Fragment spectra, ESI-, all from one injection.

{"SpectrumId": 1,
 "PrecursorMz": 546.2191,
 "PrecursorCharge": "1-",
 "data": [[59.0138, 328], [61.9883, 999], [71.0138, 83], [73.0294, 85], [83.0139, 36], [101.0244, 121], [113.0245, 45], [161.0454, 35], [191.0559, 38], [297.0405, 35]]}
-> Tentative composition C24H36NO13-. Energy setting: 27.5.
Peak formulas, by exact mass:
- 113.0245: C5H5O3-
- 101.0244: C4H5O3-
- 73.0294: C3H5O2-
- 71.0138: C3H3O2-
- 59.0138: C2H3O2-

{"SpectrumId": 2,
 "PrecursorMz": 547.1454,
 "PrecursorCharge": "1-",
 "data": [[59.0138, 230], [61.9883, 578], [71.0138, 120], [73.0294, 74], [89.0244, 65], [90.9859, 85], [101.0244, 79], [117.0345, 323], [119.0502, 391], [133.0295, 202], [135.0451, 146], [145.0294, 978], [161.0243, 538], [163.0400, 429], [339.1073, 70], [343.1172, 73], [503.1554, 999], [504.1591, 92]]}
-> Composition C26H27O13-; not identified further. Energy setting: 27.5.
Peak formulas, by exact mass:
- 503.1554: C25H27O11- (loss of CO2)
- 163.0400: C9H7O3-
- 161.0243: C9H5O3-
- 145.0294: C9H5O2-
- 135.0451: C8H7O2-
- 133.0295: C8H5O2-
- 119.0502: C8H7O-
- 117.0345: C8H5O-
- 101.0244: C4H5O3-
- 89.0244: C3H5O3-
- 73.0294: C3H5O2-
- 71.0138: C3H3O2-
- 59.0138: C2H3O2-

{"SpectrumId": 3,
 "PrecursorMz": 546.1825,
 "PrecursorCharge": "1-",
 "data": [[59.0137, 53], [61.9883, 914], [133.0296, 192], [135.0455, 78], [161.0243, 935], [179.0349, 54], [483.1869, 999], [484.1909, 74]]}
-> Precursor ion composition C23H32NO14-; no structure assigned. Energy setting: 27.5.
Peak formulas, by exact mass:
- 179.0349: C9H7O4-
- 161.0243: C9H5O3-
- 135.0455: C8H7O2-
- 133.0296: C8H5O2-
- 59.0137: C2H3O2-

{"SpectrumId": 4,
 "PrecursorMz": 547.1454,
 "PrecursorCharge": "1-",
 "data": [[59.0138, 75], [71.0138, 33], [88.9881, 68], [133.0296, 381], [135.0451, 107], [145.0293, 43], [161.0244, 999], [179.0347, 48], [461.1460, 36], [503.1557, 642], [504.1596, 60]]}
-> Likely formula C26H28O13 ([M-H]-, ion C26H27O13-). Energy setting: 27.5.
Peak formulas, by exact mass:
- 503.1557: C25H27O11- (loss of CO2)
- 179.0347: C9H7O4-
- 161.0244: C9H5O3-
- 145.0293: C9H5O2-
- 135.0451: C8H7O2-
- 133.0296: C8H5O2-
- 88.9881: C2HO4-
- 59.0138: C2H3O2-

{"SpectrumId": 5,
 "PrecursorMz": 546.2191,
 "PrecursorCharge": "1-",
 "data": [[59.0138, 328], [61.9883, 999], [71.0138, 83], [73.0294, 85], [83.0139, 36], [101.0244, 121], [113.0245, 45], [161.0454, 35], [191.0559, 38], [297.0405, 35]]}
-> Tentative composition C24H36NO13-. Energy setting: 27.5.
Peak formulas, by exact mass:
- 113.0245: C5H5O3-
- 101.0244: C4H5O3-
- 73.0294: C3H5O2-
- 71.0138: C3H3O2-
- 59.0138: C2H3O2-

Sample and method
Organism listed for the study: Forsythia viridissima
Mass spectrometer: Q Exactive
Data set: Reference metabolome of Forsythia viridissima, several tissues, redundant spectra removed
